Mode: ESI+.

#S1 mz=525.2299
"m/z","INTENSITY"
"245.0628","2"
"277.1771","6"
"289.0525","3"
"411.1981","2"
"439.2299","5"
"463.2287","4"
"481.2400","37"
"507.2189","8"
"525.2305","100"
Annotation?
Likely formula C24H38O11 ([M+Na]+, ion C24H38NaO11+). (p = 0.90). Eluted at 330 s.
Peaks: 245.0628: C8H14NaO7+ | 277.1771: C15H26NaO3+ | 289.0525: C9H14NaO9+ | 411.1981: C19H32NaO8+ loss of C5H6O3 | 439.2299: C21H36NaO8+ loss of C3H2O3 | 463.2287: C23H36NaO8+ loss of CH2O3 | 481.2400: C23H38NaO9+ loss of CO2 | 507.2189: C24H36NaO10+ loss of H2O | 525.2305: precursor

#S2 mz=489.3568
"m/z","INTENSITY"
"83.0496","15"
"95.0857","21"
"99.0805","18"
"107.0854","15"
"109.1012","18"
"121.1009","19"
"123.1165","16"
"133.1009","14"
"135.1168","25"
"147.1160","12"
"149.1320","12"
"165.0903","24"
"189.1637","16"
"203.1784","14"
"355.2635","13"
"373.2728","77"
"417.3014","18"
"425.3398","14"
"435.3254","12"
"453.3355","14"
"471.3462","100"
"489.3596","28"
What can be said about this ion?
Ion formula C30H49O5+; adduct and structure open. (p = 1.00). Eluted at 330 s.
Peaks: 83.0496: C5H7O+ | 95.0857: C7H11+ | 99.0805: C6H11O+ | 107.0854: C8H11+ | 109.1012: C8H13+ | 121.1009: C9H13+ | 123.1165: C9H15+ | 133.1009: C10H13+ | 135.1168: C10H15+ | 147.1160: C11H15+ | 149.1320: C11H17+ | 165.0903: C10H13O2+ | 189.1637: C14H21+ | 355.2635: C24H35O2+ loss of C6H14O3 | 373.2728: C24H37O3+ loss of C6H12O2 | 417.3014: C26H41O4+ loss of C4H8O | 425.3398: C29H45O2+ loss of CH2O2 + H2O | 435.3254: C30H43O2+ loss of 3 H2O | 453.3355: C30H45O3+ loss of 2 H2O | 471.3462: C30H47O4+ loss of H2O | 489.3596: precursor

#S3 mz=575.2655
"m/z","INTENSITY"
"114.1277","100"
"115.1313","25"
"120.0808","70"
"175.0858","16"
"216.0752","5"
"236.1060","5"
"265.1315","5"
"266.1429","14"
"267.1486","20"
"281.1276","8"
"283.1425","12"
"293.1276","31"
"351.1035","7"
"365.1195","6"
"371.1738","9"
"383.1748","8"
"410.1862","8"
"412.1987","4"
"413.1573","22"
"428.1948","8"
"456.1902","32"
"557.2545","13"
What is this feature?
Best formula C25H32F2N10O4 as [M+H]+; not identified further. Eluted at 331 s.
Peaks: 114.1277: C7H16N+ | 120.0808: C8H10N+ | 266.1429: C9H18F2N5O2+ | 557.2545: C25H31F2N10O3+ loss of H2O

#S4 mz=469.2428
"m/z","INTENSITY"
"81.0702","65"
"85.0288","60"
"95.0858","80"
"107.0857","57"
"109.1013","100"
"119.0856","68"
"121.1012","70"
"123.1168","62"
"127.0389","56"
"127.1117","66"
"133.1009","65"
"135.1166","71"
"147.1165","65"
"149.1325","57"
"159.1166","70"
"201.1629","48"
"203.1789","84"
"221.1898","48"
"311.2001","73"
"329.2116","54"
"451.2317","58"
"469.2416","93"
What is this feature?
Tentative composition C24H37O9+. (p = 0.86). Eluted at 331 s.
Peaks: 81.0702: C6H9+ | 85.0288: C4H5O2+ | 95.0858: C7H11+ | 107.0857: C8H11+ | 109.1013: C8H13+ | 119.0856: C9H11+ | 121.1012: C9H13+ | 123.1168: C9H15+ | 127.0389: C6H7O3+ | 127.1117: C8H15O+ | 133.1009: C10H13+ | 135.1166: C10H15+ | 147.1165: C11H15+ | 149.1325: C11H17+ | 159.1166: C12H15+ | 203.1789: C15H23+ | 221.1898: C15H25O+ | 311.2001: C21H27O2+ loss of C3H10O7 | 329.2116: C21H29O3+ loss of C3H8O6 | 451.2317: C24H35O8+ loss of H2O | 469.2416: precursor

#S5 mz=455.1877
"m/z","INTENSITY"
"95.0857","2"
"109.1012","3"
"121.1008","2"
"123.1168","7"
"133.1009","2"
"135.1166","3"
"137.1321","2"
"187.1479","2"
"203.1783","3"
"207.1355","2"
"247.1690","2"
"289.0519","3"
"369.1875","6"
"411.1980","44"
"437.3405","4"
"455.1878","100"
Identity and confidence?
Likely formula C20H32O10 ([M+Na]+, ion C20H32NaO10+). (p = 0.92). Eluted at 332 s.
Peaks: 95.0857: C7H11+ | 109.1012: C8H13+ | 121.1008: C9H13+ | 123.1168: C9H15+ | 133.1009: C10H13+ | 135.1166: C10H15+ | 137.1321: C10H17+ | 187.1479: C14H19+ | 207.1355: C11H20NaO2+ | 247.1690: C16H23O2+ | 289.0519: C9H14NaO9+ loss of C11H18O | 369.1875: C17H30NaO7+ loss of C3H2O3 | 411.1980: C19H32NaO8+ loss of CO2 | 455.1878: precursor

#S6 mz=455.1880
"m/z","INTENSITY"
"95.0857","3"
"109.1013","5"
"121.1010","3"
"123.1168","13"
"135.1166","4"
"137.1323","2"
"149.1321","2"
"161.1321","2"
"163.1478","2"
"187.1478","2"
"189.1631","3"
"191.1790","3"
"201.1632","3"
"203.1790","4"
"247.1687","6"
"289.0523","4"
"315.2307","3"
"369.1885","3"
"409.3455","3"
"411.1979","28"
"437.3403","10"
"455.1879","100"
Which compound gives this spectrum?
Likely formula C20H32O10 ([M+Na]+, ion C20H32NaO10+). (p = 0.93). Eluted at 334 s.
Peaks: 95.0857: C7H11+ | 109.1013: C8H13+ | 121.1010: C9H13+ | 123.1168: C9H15+ | 135.1166: C10H15+ | 137.1323: C10H17+ | 149.1321: C11H17+ | 161.1321: C12H17+ | 163.1478: C12H19+ | 187.1478: C14H19+ | 189.1631: C14H21+ | 191.1790: C14H23+ | 201.1632: C15H21+ | 203.1790: C15H23+ | 247.1687: C16H23O2+ | 289.0523: C9H14NaO9+ loss of C11H18O | 369.1885: C17H30NaO7+ loss of C3H2O3 | 411.1979: C19H32NaO8+ loss of CO2 | 455.1879: precursor

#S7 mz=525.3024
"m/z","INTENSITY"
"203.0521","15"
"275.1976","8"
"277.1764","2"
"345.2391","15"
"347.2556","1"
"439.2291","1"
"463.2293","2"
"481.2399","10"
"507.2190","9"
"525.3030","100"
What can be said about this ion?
Likely formula C26H46O9 ([M+Na]+, ion C26H46NaO9+). Likely class: Prenol lipids. (p = 0.95). Eluted at 334 s.
Peaks: 203.0521: C6H12NaO6+ | 275.1976: C16H28NaO2+ | 277.1764: C15H26NaO3+ | 345.2391: C20H34NaO3+ loss of C6H12O6 | 347.2556: C20H36NaO3+ loss of C6H10O6 | 439.2291: C21H36NaO8+ loss of C5H10O | 481.2399: C23H38NaO9+ loss of C3H8 | 525.3030: precursor

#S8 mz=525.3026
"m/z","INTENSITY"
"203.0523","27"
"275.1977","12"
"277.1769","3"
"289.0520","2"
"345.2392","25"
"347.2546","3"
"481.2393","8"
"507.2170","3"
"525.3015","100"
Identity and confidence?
Likely formula C26H46O9 ([M+Na]+, ion C26H46NaO9+). Likely class: Prenol lipids. (p = 0.98). Eluted at 335 s.
Peaks: 203.0523: C6H12NaO6+ | 275.1977: C16H28NaO2+ | 277.1769: C15H26NaO3+ | 289.0520: C9H14NaO9+ | 345.2392: C20H34NaO3+ loss of C6H12O6 | 347.2546: C20H36NaO3+ loss of C6H10O6 | 481.2393: C23H38NaO9+ loss of C3H8 | 525.3015: precursor

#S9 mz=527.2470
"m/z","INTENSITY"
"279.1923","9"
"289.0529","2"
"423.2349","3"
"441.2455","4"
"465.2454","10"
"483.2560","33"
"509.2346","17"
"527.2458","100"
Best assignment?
Likely formula C24H40O11 ([M+Na]+, ion C24H40NaO11+). (p = 0.73). Eluted at 336 s.
Peaks: 279.1923: C15H28NaO3+ | 289.0529: C9H14NaO9+ | 423.2349: C21H36NaO7+ loss of C3H4O4 | 441.2455: C21H38NaO8+ loss of C3H2O3 | 465.2454: C23H38NaO8+ loss of CH2O3 | 483.2560: C23H40NaO9+ loss of CO2 | 509.2346: C24H38NaO10+ loss of H2O | 527.2458: precursor

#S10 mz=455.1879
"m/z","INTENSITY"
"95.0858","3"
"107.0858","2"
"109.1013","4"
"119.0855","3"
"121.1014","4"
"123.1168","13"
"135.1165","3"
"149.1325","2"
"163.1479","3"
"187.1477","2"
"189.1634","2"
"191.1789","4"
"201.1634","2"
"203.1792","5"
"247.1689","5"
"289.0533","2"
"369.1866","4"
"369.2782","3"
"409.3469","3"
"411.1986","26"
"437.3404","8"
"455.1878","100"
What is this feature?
Likely formula C20H32O10 ([M+Na]+, ion C20H32NaO10+). (p = 0.93). Eluted at 336 s.
Peaks: 95.0858: C7H11+ | 107.0858: C8H11+ | 109.1013: C8H13+ | 119.0855: C9H11+ | 121.1014: C9H13+ | 123.1168: C9H15+ | 135.1165: C10H15+ | 149.1325: C11H17+ | 163.1479: C12H19+ | 187.1477: C14H19+ | 189.1634: C14H21+ | 191.1789: C14H23+ | 201.1634: C15H21+ | 203.1792: C15H23+ | 247.1689: C16H23O2+ | 289.0533: C9H14NaO9+ loss of C11H18O | 411.1986: C19H32NaO8+ loss of CO2 | 455.1878: precursor

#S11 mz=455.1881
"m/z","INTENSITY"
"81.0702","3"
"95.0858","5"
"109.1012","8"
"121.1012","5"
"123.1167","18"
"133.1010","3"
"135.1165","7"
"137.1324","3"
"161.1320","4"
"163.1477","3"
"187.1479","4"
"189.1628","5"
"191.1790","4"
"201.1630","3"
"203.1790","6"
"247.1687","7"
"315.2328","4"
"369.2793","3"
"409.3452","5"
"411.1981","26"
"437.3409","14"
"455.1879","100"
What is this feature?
Likely formula C20H32O10 ([M+Na]+, ion C20H32NaO10+). (p = 0.93). Eluted at 338 s.
Peaks: 81.0702: C6H9+ | 95.0858: C7H11+ | 109.1012: C8H13+ | 121.1012: C9H13+ | 123.1167: C9H15+ | 133.1010: C10H13+ | 135.1165: C10H15+ | 137.1324: C10H17+ | 161.1320: C12H17+ | 163.1477: C12H19+ | 187.1479: C14H19+ | 191.1790: C14H23+ | 201.1630: C15H21+ | 203.1790: C15H23+ | 247.1687: C16H23O2+ | 411.1981: C19H32NaO8+ loss of CO2 | 455.1879: precursor

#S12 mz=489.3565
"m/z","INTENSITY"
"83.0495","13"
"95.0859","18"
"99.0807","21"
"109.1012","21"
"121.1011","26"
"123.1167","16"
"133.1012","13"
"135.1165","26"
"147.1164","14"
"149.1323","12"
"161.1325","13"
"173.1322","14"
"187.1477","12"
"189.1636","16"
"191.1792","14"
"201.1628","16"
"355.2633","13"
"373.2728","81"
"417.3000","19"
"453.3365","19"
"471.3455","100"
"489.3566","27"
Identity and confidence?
Ion formula C30H49O5+; adduct and structure open. (p = 1.00). Eluted at 338 s.
Peaks: 83.0495: C5H7O+ | 95.0859: C7H11+ | 99.0807: C6H11O+ | 109.1012: C8H13+ | 121.1011: C9H13+ | 123.1167: C9H15+ | 133.1012: C10H13+ | 135.1165: C10H15+ | 147.1164: C11H15+ | 149.1323: C11H17+ | 161.1325: C12H17+ | 173.1322: C13H17+ | 187.1477: C14H19+ | 189.1636: C14H21+ | 191.1792: C14H23+ | 355.2633: C24H35O2+ loss of C6H14O3 | 373.2728: C24H37O3+ loss of C6H12O2 | 417.3000: C26H41O4+ loss of C4H8O | 453.3365: C30H45O3+ loss of 2 H2O | 471.3455: C30H47O4+ loss of H2O | 489.3566: precursor

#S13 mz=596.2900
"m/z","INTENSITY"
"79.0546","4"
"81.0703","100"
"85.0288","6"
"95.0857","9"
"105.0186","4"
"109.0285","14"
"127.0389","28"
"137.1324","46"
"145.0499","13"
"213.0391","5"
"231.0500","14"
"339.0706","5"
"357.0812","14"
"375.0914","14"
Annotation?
Likely formula C26H42O14 ([M+NH4]+, ion C26H46NO14+). (p = 0.95). Eluted at 340 s.
Peaks: 79.0546: C6H7+ | 81.0703: C6H9+ | 85.0288: C4H5O2+ | 95.0857: C7H11+ | 105.0186: C3H5O4+ | 109.0285: C6H5O2+ | 127.0389: C6H7O3+ | 137.1324: C10H17+ | 145.0499: C6H9O4+ | 213.0391: C9H9O6+ | 231.0500: C9H11O7+

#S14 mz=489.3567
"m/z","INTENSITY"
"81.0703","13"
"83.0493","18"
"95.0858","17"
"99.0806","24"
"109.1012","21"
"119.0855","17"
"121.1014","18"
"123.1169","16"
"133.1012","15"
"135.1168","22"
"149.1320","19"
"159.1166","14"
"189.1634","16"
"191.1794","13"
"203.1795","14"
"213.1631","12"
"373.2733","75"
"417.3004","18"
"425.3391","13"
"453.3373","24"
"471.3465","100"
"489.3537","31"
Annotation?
Ion formula C30H49O5+; adduct and structure open. (p = 0.99). Eluted at 341 s.
Peaks: 81.0703: C6H9+ | 83.0493: C5H7O+ | 95.0858: C7H11+ | 99.0806: C6H11O+ | 109.1012: C8H13+ | 119.0855: C9H11+ | 121.1014: C9H13+ | 123.1169: C9H15+ | 133.1012: C10H13+ | 135.1168: C10H15+ | 149.1320: C11H17+ | 159.1166: C12H15+ | 189.1634: C14H21+ | 191.1794: C14H23+ | 203.1795: C15H23+ | 213.1631: C16H21+ | 373.2733: C24H37O3+ loss of C6H12O2 | 417.3004: C26H41O4+ loss of C4H8O | 453.3373: C30H45O3+ loss of 2 H2O | 471.3465: C30H47O4+ loss of H2O | 489.3537: precursor

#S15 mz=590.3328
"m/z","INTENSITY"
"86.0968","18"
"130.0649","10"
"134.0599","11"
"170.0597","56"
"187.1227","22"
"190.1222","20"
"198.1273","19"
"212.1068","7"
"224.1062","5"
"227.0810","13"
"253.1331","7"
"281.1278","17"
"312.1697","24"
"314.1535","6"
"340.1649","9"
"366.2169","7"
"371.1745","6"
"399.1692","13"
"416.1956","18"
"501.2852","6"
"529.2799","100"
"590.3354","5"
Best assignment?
Likely formula C33H43N5O5 ([M+H]+, ion C33H44N5O5+). (p = 0.95). Eluted at 342 s.
Peaks: 86.0968: C5H12N+ | 130.0649: C9H8N+ | 134.0599: C8H8NO+ | 170.0597: C11H8NO+ | 187.1227: C12H15N2+ | 190.1222: C12H16NO+ | 198.1273: C14H16N+ | 212.1068: C14H14NO+ | 227.0810: C13H11N2O2+ | 253.1331: C16H17N2O+ | 281.1278: C17H17N2O2+ | 312.1697: C18H22N3O2+ | 314.1535: C22H20NO+ | 340.1649: C19H22N3O3+ | 366.2169: C22H28N3O2+ | 416.1956: C25H26N3O3+ loss of C8H18N2O2 | 501.2852: C30H37N4O3+ loss of C3H7NO2 | 529.2799: C31H37N4O4+ loss of C2H7NO | 590.3354: precursor

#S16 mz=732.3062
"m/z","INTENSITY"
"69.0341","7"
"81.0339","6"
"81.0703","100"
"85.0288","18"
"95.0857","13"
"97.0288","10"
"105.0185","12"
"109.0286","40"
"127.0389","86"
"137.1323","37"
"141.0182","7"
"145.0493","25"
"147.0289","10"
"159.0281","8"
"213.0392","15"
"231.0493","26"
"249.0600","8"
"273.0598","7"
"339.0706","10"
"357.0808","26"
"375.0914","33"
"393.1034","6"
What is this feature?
Likely formula C33H46O17 ([M+NH4]+, ion C33H50NO17+). (p = 0.98). Eluted at 343 s.
Peaks: 69.0341: C4H5O+ | 81.0339: C5H5O+ | 81.0703: C6H9+ | 85.0288: C4H5O2+ | 95.0857: C7H11+ | 97.0288: C5H5O2+ | 105.0185: C3H5O4+ | 109.0286: C6H5O2+ | 127.0389: C6H7O3+ | 137.1323: C10H17+ | 141.0182: C6H5O4+ | 145.0493: C6H9O4+ | 147.0289: C5H7O5+ | 159.0281: C6H7O5+ | 213.0392: C9H9O6+ | 231.0493: C9H11O7+ | 249.0600: C9H13O8+ | 273.0598: C11H13O8+ | 339.0706: C15H15O9+ | 357.0808: C15H17O10+ | 375.0914: C15H19O11+ | 393.1034: C15H21O12+

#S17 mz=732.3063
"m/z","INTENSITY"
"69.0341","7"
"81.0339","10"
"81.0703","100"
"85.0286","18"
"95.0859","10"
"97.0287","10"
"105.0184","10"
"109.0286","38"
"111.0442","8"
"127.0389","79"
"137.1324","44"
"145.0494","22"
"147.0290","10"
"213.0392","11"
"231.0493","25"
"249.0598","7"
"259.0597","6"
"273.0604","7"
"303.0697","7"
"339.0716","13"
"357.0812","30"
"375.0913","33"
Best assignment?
Likely formula C33H46O17 ([M+NH4]+, ion C33H50NO17+). (p = 0.98). Eluted at 344 s.
Peaks: 69.0341: C4H5O+ | 81.0339: C5H5O+ | 81.0703: C6H9+ | 85.0286: C4H5O2+ | 95.0859: C7H11+ | 97.0287: C5H5O2+ | 105.0184: C3H5O4+ | 109.0286: C6H5O2+ | 111.0442: C6H7O2+ | 127.0389: C6H7O3+ | 137.1324: C10H17+ | 145.0494: C6H9O4+ | 147.0290: C5H7O5+ | 213.0392: C9H9O6+ | 231.0493: C9H11O7+ | 249.0598: C9H13O8+ | 259.0597: C14H11O5+ | 273.0604: C11H13O8+ | 339.0716: C15H15O9+ | 357.0812: C15H17O10+ | 375.0913: C15H19O11+

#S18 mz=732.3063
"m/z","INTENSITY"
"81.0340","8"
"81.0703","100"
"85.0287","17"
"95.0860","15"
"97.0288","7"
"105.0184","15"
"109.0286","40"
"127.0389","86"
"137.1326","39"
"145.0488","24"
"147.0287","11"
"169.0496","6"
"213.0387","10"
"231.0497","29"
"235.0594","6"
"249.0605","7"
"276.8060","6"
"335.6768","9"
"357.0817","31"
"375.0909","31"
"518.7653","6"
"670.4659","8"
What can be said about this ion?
Likely formula C33H46O17 ([M+NH4]+, ion C33H50NO17+). (p = 0.97). Eluted at 344 s.
Peaks: 81.0340: C5H5O+ | 81.0703: C6H9+ | 85.0287: C4H5O2+ | 95.0860: C7H11+ | 97.0288: C5H5O2+ | 105.0184: C3H5O4+ | 109.0286: C6H5O2+ | 127.0389: C6H7O3+ | 137.1326: C10H17+ | 145.0488: C6H9O4+ | 147.0287: C5H7O5+ | 169.0496: C8H9O4+ | 213.0387: C9H9O6+ | 231.0497: C9H11O7+ | 235.0594: C12H11O5+ | 249.0605: C9H13O8+ | 357.0817: C15H17O10+ | 375.0909: C15H19O11+

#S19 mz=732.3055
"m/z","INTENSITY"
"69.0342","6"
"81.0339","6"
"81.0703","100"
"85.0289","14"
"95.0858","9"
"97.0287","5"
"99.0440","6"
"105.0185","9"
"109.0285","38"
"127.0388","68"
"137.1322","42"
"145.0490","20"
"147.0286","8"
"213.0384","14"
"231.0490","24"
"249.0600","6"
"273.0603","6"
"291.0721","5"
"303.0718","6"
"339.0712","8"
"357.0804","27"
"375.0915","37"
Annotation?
Likely formula C33H46O17 ([M+NH4]+, ion C33H50NO17+). (p = 0.98). Eluted at 346 s.
Peaks: 69.0342: C4H5O+ | 81.0339: C5H5O+ | 81.0703: C6H9+ | 85.0289: C4H5O2+ | 95.0858: C7H11+ | 97.0287: C5H5O2+ | 99.0440: C5H7O2+ | 105.0185: C3H5O4+ | 109.0285: C6H5O2+ | 127.0388: C6H7O3+ | 137.1322: C10H17+ | 145.0490: C6H9O4+ | 147.0286: C5H7O5+ | 231.0490: C9H11O7+ | 249.0600: C9H13O8+ | 273.0603: C11H13O8+ | 291.0721: C11H15O9+ | 303.0718: C12H15O9+ | 339.0712: C15H15O9+ | 357.0804: C15H17O10+ | 375.0915: C15H19O11+

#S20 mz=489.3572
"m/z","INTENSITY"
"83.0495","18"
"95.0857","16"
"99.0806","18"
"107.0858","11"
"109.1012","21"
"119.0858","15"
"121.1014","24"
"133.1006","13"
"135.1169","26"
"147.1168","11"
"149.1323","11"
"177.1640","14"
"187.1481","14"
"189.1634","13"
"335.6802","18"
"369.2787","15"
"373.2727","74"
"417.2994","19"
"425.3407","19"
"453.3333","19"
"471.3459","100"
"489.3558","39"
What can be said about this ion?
Ion formula C30H49O5+; adduct and structure open. (p = 1.00). Eluted at 347 s.
Peaks: 83.0495: C5H7O+ | 95.0857: C7H11+ | 99.0806: C6H11O+ | 107.0858: C8H11+ | 109.1012: C8H13+ | 119.0858: C9H11+ | 121.1014: C9H13+ | 133.1006: C10H13+ | 135.1169: C10H15+ | 147.1168: C11H15+ | 149.1323: C11H17+ | 177.1640: C13H21+ | 187.1481: C14H19+ | 189.1634: C14H21+ | 369.2787: C25H37O2+ loss of C5H12O3 | 373.2727: C24H37O3+ loss of C6H12O2 | 417.2994: C26H41O4+ loss of C4H8O | 425.3407: C29H45O2+ loss of CH2O2 + H2O | 471.3459: C30H47O4+ loss of H2O | 489.3558: precursor

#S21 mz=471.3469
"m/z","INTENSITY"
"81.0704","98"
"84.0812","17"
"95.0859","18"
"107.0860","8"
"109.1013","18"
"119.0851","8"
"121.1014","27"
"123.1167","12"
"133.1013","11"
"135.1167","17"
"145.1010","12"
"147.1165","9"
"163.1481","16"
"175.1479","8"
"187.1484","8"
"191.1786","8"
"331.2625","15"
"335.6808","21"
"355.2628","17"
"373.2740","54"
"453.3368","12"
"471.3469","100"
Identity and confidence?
Precursor ion composition C30H47O4+; no structure assigned. Co-elutes with S20, which gives this ion as a fragment: possibly formed in the source. Eluted at 348 s.
Peaks: 81.0704: C6H9+ | 95.0859: C7H11+ | 107.0860: C8H11+ | 109.1013: C8H13+ | 119.0851: C9H11+ | 121.1014: C9H13+ | 123.1167: C9H15+ | 133.1013: C10H13+ | 135.1167: C10H15+ | 145.1010: C11H13+ | 147.1165: C11H15+ | 163.1481: C12H19+ | 175.1479: C13H19+ | 187.1484: C14H19+ | 191.1786: C14H23+ | 331.2625: C22H35O2+ loss of C8H12O2 | 355.2628: C24H35O2+ loss of C6H12O2 | 373.2740: C24H37O3+ loss of C6H10O | 453.3368: C30H45O3+ loss of H2O | 471.3469: precursor

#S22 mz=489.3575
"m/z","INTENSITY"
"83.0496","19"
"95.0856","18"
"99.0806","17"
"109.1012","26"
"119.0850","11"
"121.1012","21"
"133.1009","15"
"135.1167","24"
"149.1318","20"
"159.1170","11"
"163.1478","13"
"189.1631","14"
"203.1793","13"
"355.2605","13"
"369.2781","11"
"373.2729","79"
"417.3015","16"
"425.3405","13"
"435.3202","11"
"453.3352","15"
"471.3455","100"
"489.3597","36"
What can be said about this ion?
Ion formula C30H49O5+; adduct and structure open. (p = 1.00). Eluted at 349 s.
Peaks: 83.0496: C5H7O+ | 95.0856: C7H11+ | 99.0806: C6H11O+ | 109.1012: C8H13+ | 119.0850: C9H11+ | 121.1012: C9H13+ | 133.1009: C10H13+ | 135.1167: C10H15+ | 149.1318: C11H17+ | 159.1170: C12H15+ | 163.1478: C12H19+ | 189.1631: C14H21+ | 203.1793: C15H23+ | 369.2781: C25H37O2+ loss of C5H12O3 | 373.2729: C24H37O3+ loss of C6H12O2 | 417.3015: C26H41O4+ loss of C4H8O | 425.3405: C29H45O2+ loss of CH2O2 + H2O | 453.3352: C30H45O3+ loss of 2 H2O | 471.3455: C30H47O4+ loss of H2O | 489.3597: precursor

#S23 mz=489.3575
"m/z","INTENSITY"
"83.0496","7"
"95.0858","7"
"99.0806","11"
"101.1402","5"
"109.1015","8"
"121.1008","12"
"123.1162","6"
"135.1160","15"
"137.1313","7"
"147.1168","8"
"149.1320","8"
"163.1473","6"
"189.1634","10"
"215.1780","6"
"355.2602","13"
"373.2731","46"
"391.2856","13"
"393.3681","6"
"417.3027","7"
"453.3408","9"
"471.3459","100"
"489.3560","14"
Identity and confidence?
Ion formula C30H49O5+; adduct and structure open. (p = 1.00). Eluted at 350 s.
Peaks: 83.0496: C5H7O+ | 95.0858: C7H11+ | 99.0806: C6H11O+ | 109.1015: C8H13+ | 121.1008: C9H13+ | 123.1162: C9H15+ | 135.1160: C10H15+ | 147.1168: C11H15+ | 149.1320: C11H17+ | 163.1473: C12H19+ | 189.1634: C14H21+ | 373.2731: C24H37O3+ loss of C6H12O2 | 391.2856: C24H39O4+ loss of C6H10O | 471.3459: C30H47O4+ loss of H2O | 489.3560: precursor

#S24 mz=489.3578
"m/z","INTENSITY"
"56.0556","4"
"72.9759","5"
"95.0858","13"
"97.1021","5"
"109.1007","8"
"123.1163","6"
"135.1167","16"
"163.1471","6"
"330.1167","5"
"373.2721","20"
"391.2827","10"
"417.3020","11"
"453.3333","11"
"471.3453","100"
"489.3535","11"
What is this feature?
Ion formula C30H49O5+; adduct and structure open. (p = 1.00). Eluted at 350 s.
Peaks: 95.0858: C7H11+ | 97.1021: C7H13+ | 109.1007: C8H13+ | 123.1163: C9H15+ | 135.1167: C10H15+ | 391.2827: C24H39O4+ loss of C6H10O | 417.3020: C26H41O4+ loss of C4H8O | 471.3453: C30H47O4+ loss of H2O | 489.3535: precursor

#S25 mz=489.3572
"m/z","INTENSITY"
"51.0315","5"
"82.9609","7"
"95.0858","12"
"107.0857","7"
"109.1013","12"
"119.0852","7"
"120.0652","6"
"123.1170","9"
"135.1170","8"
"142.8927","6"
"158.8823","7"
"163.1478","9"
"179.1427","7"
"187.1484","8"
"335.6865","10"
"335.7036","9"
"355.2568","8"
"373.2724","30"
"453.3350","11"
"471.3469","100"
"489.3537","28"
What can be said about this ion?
Ion formula C30H49O5+; adduct and structure open. (p = 1.00). Eluted at 351 s.
Peaks: 95.0858: C7H11+ | 107.0857: C8H11+ | 109.1013: C8H13+ | 119.0852: C9H11+ | 123.1170: C9H15+ | 135.1170: C10H15+ | 163.1478: C12H19+ | 179.1427: C12H19O+ | 187.1484: C14H19+ | 373.2724: C24H37O3+ loss of C6H12O2 | 453.3350: C30H45O3+ loss of 2 H2O | 471.3469: C30H47O4+ loss of H2O | 489.3537: precursor

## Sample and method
Organism: Ceanothus americanus
MS platform: Orbitrap Fusion
This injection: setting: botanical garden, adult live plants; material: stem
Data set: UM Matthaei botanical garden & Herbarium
Keywords: Plant peptides
Accession: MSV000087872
